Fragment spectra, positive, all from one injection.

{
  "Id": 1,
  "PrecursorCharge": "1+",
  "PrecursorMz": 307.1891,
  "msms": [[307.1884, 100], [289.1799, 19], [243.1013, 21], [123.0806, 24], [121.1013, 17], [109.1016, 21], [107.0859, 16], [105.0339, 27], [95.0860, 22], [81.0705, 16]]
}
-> Not annotated. Observed at 9.5 min.

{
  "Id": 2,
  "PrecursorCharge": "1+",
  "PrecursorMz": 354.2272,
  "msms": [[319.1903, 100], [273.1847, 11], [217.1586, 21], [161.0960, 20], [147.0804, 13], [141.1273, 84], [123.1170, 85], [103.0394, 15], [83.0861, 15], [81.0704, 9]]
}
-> Ion formula C19H32NO5+; adduct and structure open. Likely class: Benzene and substituted derivatives. Confidence 1.00. Observed at 9.3 min.
Annotated peaks: m/z 319.1903 C19H27O4+ (loss of H2O + NH3); m/z 273.1847 C18H25O2+ (loss of CH7NO3); m/z 217.1586 C15H21O+; m/z 161.0960 C11H13O+; m/z 147.0804 C10H11O+; m/z 141.1273 C9H17O+; m/z 123.1170 C9H15+; m/z 103.0394 C4H7O3+; m/z 83.0861 C6H11+; m/z 81.0704 C6H9+

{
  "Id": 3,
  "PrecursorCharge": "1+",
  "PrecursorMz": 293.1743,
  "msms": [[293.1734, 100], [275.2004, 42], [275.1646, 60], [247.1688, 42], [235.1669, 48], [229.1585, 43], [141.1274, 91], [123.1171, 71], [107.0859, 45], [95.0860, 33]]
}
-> No confident match or formula. Observed at 9.0 min.

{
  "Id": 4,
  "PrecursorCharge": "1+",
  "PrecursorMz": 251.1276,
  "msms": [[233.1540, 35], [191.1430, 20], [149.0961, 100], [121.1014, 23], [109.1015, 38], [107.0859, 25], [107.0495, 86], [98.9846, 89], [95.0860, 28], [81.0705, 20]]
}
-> Ion formula C14H19O4+; adduct and structure open. Confidence 0.99. Observed at 9.3 min.
Annotated peaks: m/z 149.0961 C10H13O+; m/z 121.1014 C9H13+; m/z 109.1015 C8H13+; m/z 107.0859 C8H11+; m/z 107.0495 C7H7O+; m/z 95.0860 C7H11+; m/z 81.0705 C6H9+

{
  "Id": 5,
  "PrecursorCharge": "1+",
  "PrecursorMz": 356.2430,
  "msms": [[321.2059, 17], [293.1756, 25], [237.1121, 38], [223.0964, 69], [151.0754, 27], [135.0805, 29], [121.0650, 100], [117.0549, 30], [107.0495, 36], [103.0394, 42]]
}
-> C19H34NO5+; most likely C19H30O5 as [M+NH4]+. No structure assigned. Confidence 0.93. Observed at 9.4 min.
Annotated peaks: m/z 321.2059 C19H29O4+ (loss of H2O + NH3); m/z 293.1756 C17H25O4+ (loss of C2H9NO); m/z 151.0754 C9H11O2+; m/z 135.0805 C9H11O+; m/z 121.0650 C8H9O+; m/z 117.0549 C5H9O3+; m/z 107.0495 C7H7O+; m/z 103.0394 C4H7O3+

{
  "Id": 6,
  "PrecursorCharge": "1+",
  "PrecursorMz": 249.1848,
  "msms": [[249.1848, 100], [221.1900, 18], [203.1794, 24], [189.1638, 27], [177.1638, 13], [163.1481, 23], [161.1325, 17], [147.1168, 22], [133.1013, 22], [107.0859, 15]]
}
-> Ion formula C16H25O2+; adduct and structure open. Confidence 1.00. Observed at 8.9 min.
Annotated peaks: m/z 249.1848 precursor; m/z 221.1900 C15H25O+ (loss of CO); m/z 203.1794 C15H23+ (loss of CH2O2); m/z 189.1638 C14H21+ (loss of C2H4O2); m/z 177.1638 C13H21+ (loss of C3H4O2); m/z 163.1481 C12H19+ (loss of C4H6O2); m/z 161.1325 C12H17+ (loss of C4H8O2); m/z 147.1168 C11H15+; m/z 133.1013 C10H13+; m/z 107.0859 C8H11+

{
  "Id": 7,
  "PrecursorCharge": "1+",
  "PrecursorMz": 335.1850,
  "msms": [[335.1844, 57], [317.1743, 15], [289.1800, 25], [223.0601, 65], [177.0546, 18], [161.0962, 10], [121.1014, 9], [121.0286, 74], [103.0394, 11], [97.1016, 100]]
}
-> Ion formula C19H27O5+; adduct and structure open. Confidence 0.97. Observed at 9.0 min.
Annotated peaks: m/z 335.1844 precursor; m/z 317.1743 C19H25O4+ (loss of H2O); m/z 289.1800 C18H25O3+ (loss of CH2O2); m/z 223.0601 C11H11O5+; m/z 177.0546 C10H9O3+; m/z 161.0962 C11H13O+; m/z 121.1014 C9H13+; m/z 121.0286 C7H5O2+; m/z 103.0394 C4H7O3+; m/z 97.1016 C7H13+

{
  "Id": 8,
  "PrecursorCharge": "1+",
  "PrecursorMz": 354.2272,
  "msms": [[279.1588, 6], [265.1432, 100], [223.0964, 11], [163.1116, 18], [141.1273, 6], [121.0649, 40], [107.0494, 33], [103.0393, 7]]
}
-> Ion formula C19H32NO5+; adduct and structure open. Confidence 0.99. Observed at 9.4 min.
Annotated peaks: m/z 279.1588 C16H23O4+ (loss of C3H9NO); m/z 265.1432 C15H21O4+ (loss of C4H11NO); m/z 223.0964 C12H15O4+; m/z 163.1116 C11H15O+; m/z 141.1273 C9H17O+; m/z 121.0649 C8H9O+; m/z 107.0494 C7H7O+; m/z 103.0393 C4H7O3+

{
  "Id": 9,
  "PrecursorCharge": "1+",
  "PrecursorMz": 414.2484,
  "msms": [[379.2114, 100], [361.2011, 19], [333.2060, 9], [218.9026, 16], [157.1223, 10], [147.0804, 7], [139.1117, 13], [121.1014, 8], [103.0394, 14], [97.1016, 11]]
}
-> C21H36NO7+; most likely C21H32O7 as [M+NH4]+. No structure assigned. Confidence 0.97. Observed at 9.1 min.
Annotated peaks: m/z 379.2114 C21H31O6+ (loss of H2O + NH3); m/z 361.2011 C21H29O5+ (loss of 2 H2O + NH3); m/z 333.2060 C20H29O4+ (loss of CH7NO3); m/z 157.1223 C9H17O2+; m/z 147.0804 C10H11O+; m/z 139.1117 C9H15O+; m/z 121.1014 C9H13+; m/z 103.0394 C4H7O3+; m/z 97.1016 C7H13+

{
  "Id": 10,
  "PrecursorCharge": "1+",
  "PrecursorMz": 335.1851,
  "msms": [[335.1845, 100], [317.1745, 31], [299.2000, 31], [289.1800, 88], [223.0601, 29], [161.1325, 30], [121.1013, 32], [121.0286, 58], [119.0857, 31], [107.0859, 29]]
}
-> Ion formula C19H27O5+; adduct and structure open. Confidence 0.98. Observed at 8.9 min.
Annotated peaks: m/z 335.1845 precursor; m/z 317.1745 C19H25O4+ (loss of H2O); m/z 289.1800 C18H25O3+ (loss of CH2O2); m/z 223.0601 C11H11O5+; m/z 161.1325 C12H17+; m/z 121.1013 C9H13+; m/z 121.0286 C7H5O2+; m/z 119.0857 C9H11+; m/z 107.0859 C8H11+

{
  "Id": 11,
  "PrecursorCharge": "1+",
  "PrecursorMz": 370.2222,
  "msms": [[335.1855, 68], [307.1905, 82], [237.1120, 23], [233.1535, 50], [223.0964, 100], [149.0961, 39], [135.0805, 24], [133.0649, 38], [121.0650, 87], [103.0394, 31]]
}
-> C19H32NO6+; most likely C19H28O6 as [M+NH4]+. No structure assigned. Confidence 0.96. Observed at 9.3 min.
Annotated peaks: m/z 335.1855 C19H27O5+ (loss of H2O + NH3); m/z 307.1905 C18H27O4+ (loss of CH5NO2); m/z 237.1120 C13H17O4+; m/z 233.1535 C15H21O2+; m/z 223.0964 C12H15O4+; m/z 149.0961 C10H13O+; m/z 135.0805 C9H11O+; m/z 133.0649 C9H9O+; m/z 121.0650 C8H9O+; m/z 103.0394 C4H7O3+

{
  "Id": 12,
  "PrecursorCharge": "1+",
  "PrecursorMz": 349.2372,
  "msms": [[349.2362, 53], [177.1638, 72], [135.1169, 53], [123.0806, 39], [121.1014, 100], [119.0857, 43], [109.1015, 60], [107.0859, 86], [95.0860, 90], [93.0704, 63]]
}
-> Ion formula C21H33O4+; adduct and structure open. Confidence 1.00. Observed at 9.4 min.
Annotated peaks: m/z 349.2362 precursor; m/z 177.1638 C13H21+; m/z 135.1169 C10H15+; m/z 123.0806 C8H11O+; m/z 121.1014 C9H13+; m/z 119.0857 C9H11+; m/z 109.1015 C8H13+; m/z 107.0859 C8H11+; m/z 95.0860 C7H11+; m/z 93.0704 C7H9+

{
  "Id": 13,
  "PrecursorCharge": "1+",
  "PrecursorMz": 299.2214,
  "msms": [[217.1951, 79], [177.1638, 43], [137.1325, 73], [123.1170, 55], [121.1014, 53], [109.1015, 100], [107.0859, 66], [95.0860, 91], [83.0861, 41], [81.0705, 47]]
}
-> C17H31O4+; most likely C17H30O4 as [M+H]+. No structure assigned. Confidence 0.85. Observed at 9.4 min.
Annotated peaks: m/z 217.1951 C16H25+ (loss of CH6O4); m/z 177.1638 C13H21+; m/z 137.1325 C10H17+; m/z 123.1170 C9H15+; m/z 121.1014 C9H13+; m/z 109.1015 C8H13+; m/z 107.0859 C8H11+; m/z 95.0860 C7H11+; m/z 83.0861 C6H11+; m/z 81.0705 C6H9+

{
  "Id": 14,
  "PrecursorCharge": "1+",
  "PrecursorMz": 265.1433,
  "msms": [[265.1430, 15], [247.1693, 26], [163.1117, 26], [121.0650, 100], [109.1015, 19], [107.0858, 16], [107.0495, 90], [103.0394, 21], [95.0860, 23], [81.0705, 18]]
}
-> Ion formula C15H21O4+; adduct and structure open. Confidence 1.00. Observed at 9.4 min.
Annotated peaks: m/z 265.1430 precursor; m/z 163.1117 C11H15O+; m/z 121.0650 C8H9O+; m/z 109.1015 C8H13+; m/z 107.0858 C8H11+; m/z 107.0495 C7H7O+; m/z 103.0394 C4H7O3+; m/z 95.0860 C7H11+; m/z 81.0705 C6H9+

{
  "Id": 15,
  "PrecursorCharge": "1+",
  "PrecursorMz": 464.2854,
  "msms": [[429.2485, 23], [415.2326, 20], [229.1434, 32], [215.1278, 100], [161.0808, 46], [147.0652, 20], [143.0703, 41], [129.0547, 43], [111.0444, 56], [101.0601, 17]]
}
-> C22H42NO9+; most likely C22H38O9 as [M+NH4]+. No structure assigned. Confidence 0.99. Observed at 9.5 min.
Annotated peaks: m/z 429.2485 C22H37O8+ (loss of H2O + NH3); m/z 415.2326 C21H35O8+ (loss of CH7NO); m/z 229.1434 C12H21O4+; m/z 215.1278 C11H19O4+; m/z 161.0808 C7H13O4+; m/z 147.0652 C6H11O4+; m/z 143.0703 C7H11O3+; m/z 129.0547 C6H9O3+; m/z 111.0444 C6H7O2+; m/z 101.0601 C5H9O2+

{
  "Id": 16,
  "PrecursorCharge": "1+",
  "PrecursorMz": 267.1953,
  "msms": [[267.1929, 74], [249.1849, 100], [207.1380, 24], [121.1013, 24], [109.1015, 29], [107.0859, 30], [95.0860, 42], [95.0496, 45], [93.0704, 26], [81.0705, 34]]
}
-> No confident match or formula. Observed at 9.1 min.

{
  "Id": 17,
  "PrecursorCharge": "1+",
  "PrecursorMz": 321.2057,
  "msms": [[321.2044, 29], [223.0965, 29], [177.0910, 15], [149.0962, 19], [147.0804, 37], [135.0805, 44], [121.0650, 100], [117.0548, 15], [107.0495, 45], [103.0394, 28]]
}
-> Ion formula C19H29O4+; adduct and structure open. Confidence 0.99. Observed at 9.2 min.
Annotated peaks: m/z 321.2044 precursor; m/z 223.0965 C12H15O4+ (loss of C7H14); m/z 177.0910 C11H13O2+; m/z 149.0962 C10H13O+; m/z 147.0804 C10H11O+; m/z 135.0805 C9H11O+; m/z 121.0650 C8H9O+; m/z 117.0548 C5H9O3+; m/z 107.0495 C7H7O+; m/z 103.0394 C4H7O3+

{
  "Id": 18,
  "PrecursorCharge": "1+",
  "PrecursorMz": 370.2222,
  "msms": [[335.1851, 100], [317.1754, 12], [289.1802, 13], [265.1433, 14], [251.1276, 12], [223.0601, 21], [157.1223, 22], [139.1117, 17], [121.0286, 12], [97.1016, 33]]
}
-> C19H32NO6+; most likely C19H28O6 as [M+NH4]+. No structure assigned. Confidence 0.95. Observed at 9.1 min.
Annotated peaks: m/z 335.1851 C19H27O5+ (loss of H2O + NH3); m/z 317.1754 C19H25O4+ (loss of 2 H2O + NH3); m/z 289.1802 C18H25O3+ (loss of CH7NO3); m/z 265.1433 C15H21O4+; m/z 251.1276 C14H19O4+; m/z 157.1223 C9H17O2+; m/z 139.1117 C9H15O+; m/z 121.0286 C7H5O2+; m/z 97.1016 C7H13+

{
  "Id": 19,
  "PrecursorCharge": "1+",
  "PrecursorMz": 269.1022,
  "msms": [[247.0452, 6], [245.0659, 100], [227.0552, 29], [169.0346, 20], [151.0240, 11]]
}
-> Not annotated. Observed at 9.0 min.

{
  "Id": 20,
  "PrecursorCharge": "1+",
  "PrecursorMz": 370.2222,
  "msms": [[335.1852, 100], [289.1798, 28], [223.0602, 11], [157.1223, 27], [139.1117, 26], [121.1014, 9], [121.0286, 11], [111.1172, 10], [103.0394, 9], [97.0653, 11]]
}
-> C19H32NO6+; most likely C19H28O6 as [M+NH4]+. No structure assigned. Confidence 0.97. Observed at 9.0 min.
Annotated peaks: m/z 335.1852 C19H27O5+ (loss of H2O + NH3); m/z 289.1798 C18H25O3+ (loss of CH7NO3); m/z 157.1223 C9H17O2+; m/z 139.1117 C9H15O+; m/z 121.1014 C9H13+; m/z 121.0286 C7H5O2+; m/z 111.1172 C8H15+; m/z 103.0394 C4H7O3+; m/z 97.0653 C6H9O+

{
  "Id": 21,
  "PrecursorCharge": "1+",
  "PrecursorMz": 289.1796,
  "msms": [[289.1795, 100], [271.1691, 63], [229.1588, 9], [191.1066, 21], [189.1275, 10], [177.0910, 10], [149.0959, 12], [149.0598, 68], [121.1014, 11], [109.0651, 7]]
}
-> Ion formula C18H25O3+; adduct and structure open. Confidence 1.00. Observed at 9.0 min.
Annotated peaks: m/z 289.1795 precursor; m/z 271.1691 C18H23O2+ (loss of H2O); m/z 229.1588 C16H21O+ (loss of C2H4O2); m/z 191.1066 C12H15O2+ (loss of C6H10O); m/z 189.1275 C13H17O+; m/z 177.0910 C11H13O2+; m/z 149.0959 C10H13O+; m/z 149.0598 C9H9O2+; m/z 121.1014 C9H13+; m/z 109.0651 C7H9O+

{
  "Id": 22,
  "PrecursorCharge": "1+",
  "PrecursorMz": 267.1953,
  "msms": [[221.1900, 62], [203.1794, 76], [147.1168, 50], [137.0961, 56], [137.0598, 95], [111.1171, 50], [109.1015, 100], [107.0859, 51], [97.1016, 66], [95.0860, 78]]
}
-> Ion formula C16H27O3+; adduct and structure open. Confidence 0.99. Observed at 9.3 min.
Annotated peaks: m/z 221.1900 C15H25O+ (loss of CH2O2); m/z 203.1794 C15H23+ (loss of CH2O2 + H2O); m/z 147.1168 C11H15+; m/z 137.0961 C9H13O+; m/z 137.0598 C8H9O2+; m/z 111.1171 C8H15+; m/z 109.1015 C8H13+; m/z 107.0859 C8H11+; m/z 97.1016 C7H13+; m/z 95.0860 C7H11+

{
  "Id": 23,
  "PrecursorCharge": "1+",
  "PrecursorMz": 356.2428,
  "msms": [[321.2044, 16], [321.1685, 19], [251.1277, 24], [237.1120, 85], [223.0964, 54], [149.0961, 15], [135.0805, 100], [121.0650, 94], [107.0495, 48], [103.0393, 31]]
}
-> C19H34NO5+; most likely C19H30O5 as [M+NH4]+. No structure assigned. Confidence 0.93. Observed at 9.2 min.
Annotated peaks: m/z 149.0961 C10H13O+; m/z 135.0805 C9H11O+; m/z 121.0650 C8H9O+; m/z 107.0495 C7H7O+; m/z 103.0393 C4H7O3+

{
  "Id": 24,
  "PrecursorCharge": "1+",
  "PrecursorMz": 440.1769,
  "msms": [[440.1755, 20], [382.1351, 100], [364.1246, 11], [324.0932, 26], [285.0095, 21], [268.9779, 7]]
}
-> Unassigned. Observed at 8.9 min.

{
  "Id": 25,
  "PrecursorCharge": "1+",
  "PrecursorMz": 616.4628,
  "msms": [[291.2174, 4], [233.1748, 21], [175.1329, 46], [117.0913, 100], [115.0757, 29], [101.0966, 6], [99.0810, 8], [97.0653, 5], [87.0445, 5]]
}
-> PPG (10), CC(O)COC(C)COC(C)COC(C)COC(C)COC(C)COC(C)COC(C)COC(C)COC(C)CO or a close isomer (C30H62O11, [M+NH4]+). Confidence 0.95. Observed at 9.2 min.
Candidates for C30H62O11 [M+NH4]+, with the chance of each: PPG (10), CC(O)COC(C)COC(C)COC(C)COC(C)COC(C)COC(C)COC(C)COC(C)COC(C)CO: 48%; CC(O)COC(C)COC(C)COC(C)COC(C)COCC(C)OCC(C)OCC(C)OCC(C)OCC(C)O: 10%; other: 42%
Annotated peaks: m/z 291.2174 C15H31O5+; m/z 233.1748 C12H25O4+; m/z 175.1329 C9H19O3+; m/z 117.0913 C6H13O2+; m/z 115.0757 C6H11O2+; m/z 101.0966 C6H13O+; m/z 99.0810 C6H11O+; m/z 97.0653 C6H9O+; m/z 87.0445 C4H7O2+

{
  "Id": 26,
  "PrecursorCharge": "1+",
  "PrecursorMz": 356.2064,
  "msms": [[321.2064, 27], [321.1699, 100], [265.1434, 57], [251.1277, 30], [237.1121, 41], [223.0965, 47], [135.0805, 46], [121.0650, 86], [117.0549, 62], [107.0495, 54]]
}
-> C18H30NO6+; most likely C18H26O6 as [M+NH4]+. No structure assigned. Confidence 0.92. Observed at 9.1 min.
Annotated peaks: m/z 321.1699 C18H25O5+ (loss of H2O + NH3); m/z 265.1434 C15H21O4+ (loss of C3H9NO2); m/z 251.1277 C14H19O4+; m/z 237.1121 C13H17O4+; m/z 223.0965 C12H15O4+; m/z 135.0805 C9H11O+; m/z 121.0650 C8H9O+; m/z 117.0549 C5H9O3+; m/z 107.0495 C7H7O+

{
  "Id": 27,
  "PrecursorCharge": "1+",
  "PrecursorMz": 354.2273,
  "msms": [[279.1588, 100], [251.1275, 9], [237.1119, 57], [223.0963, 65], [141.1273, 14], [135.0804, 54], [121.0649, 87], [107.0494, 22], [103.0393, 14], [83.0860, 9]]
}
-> Ion formula C19H32NO5+; adduct and structure open. Confidence 0.99. Observed at 9.5 min.
Annotated peaks: m/z 279.1588 C16H23O4+ (loss of C3H9NO); m/z 251.1275 C14H19O4+; m/z 237.1119 C13H17O4+; m/z 223.0963 C12H15O4+; m/z 141.1273 C9H17O+; m/z 135.0804 C9H11O+; m/z 121.0649 C8H9O+; m/z 107.0494 C7H7O+; m/z 103.0393 C4H7O3+; m/z 83.0860 C6H11+

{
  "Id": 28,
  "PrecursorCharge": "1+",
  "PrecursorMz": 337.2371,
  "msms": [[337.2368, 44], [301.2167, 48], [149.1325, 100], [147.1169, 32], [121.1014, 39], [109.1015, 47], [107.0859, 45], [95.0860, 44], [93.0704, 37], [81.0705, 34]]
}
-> Ion formula C20H33O4+; adduct and structure open. Confidence 1.00. Observed at 9.0 min.
Annotated peaks: m/z 337.2368 precursor; m/z 301.2167 C20H29O2+ (loss of 2 H2O); m/z 149.1325 C11H17+; m/z 147.1169 C11H15+; m/z 121.1014 C9H13+; m/z 109.1015 C8H13+; m/z 107.0859 C8H11+; m/z 95.0860 C7H11+; m/z 93.0704 C7H9+; m/z 81.0705 C6H9+

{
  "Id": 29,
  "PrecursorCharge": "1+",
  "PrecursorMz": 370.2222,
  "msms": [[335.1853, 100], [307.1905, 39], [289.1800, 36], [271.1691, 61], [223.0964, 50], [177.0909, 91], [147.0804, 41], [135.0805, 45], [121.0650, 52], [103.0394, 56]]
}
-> Ion formula C19H32NO6+; adduct and structure open. Confidence 0.99. Observed at 9.2 min.
Annotated peaks: m/z 335.1853 C19H27O5+ (loss of H2O + NH3); m/z 307.1905 C18H27O4+ (loss of CH5NO2); m/z 289.1800 C18H25O3+ (loss of CH7NO3); m/z 271.1691 C18H23O2+ (loss of CH9NO4); m/z 223.0964 C12H15O4+; m/z 177.0909 C11H13O2+; m/z 147.0804 C10H11O+; m/z 135.0805 C9H11O+; m/z 121.0650 C8H9O+; m/z 103.0394 C4H7O3+

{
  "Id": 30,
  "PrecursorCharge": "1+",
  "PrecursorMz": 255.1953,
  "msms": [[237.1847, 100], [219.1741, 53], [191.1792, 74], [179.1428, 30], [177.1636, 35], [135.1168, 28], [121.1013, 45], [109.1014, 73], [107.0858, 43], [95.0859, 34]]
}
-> Ion formula C15H27O3+; adduct and structure open. Confidence 1.00. Observed at 9.2 min.
Annotated peaks: m/z 237.1847 C15H25O2+ (loss of H2O); m/z 219.1741 C15H23O+ (loss of 2 H2O); m/z 191.1792 C14H23+ (loss of CH2O2 + H2O); m/z 179.1428 C12H19O+ (loss of C3H8O2); m/z 177.1636 C13H21+ (loss of C2H6O3); m/z 135.1168 C10H15+; m/z 121.1013 C9H13+; m/z 109.1014 C8H13+; m/z 107.0858 C8H11+; m/z 95.0859 C7H11+

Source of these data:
Source given for the study: environmental samples
Mass spectrometer: Q Exactive
Setting: nearshore
Method: C18 reverse phase, Q Exactive
Material: seawater dissolved organic matter
Extract: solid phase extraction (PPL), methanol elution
Depth (m): 11
Title: DOM samples from Aruba 2019
Tags: dissolved organic matter
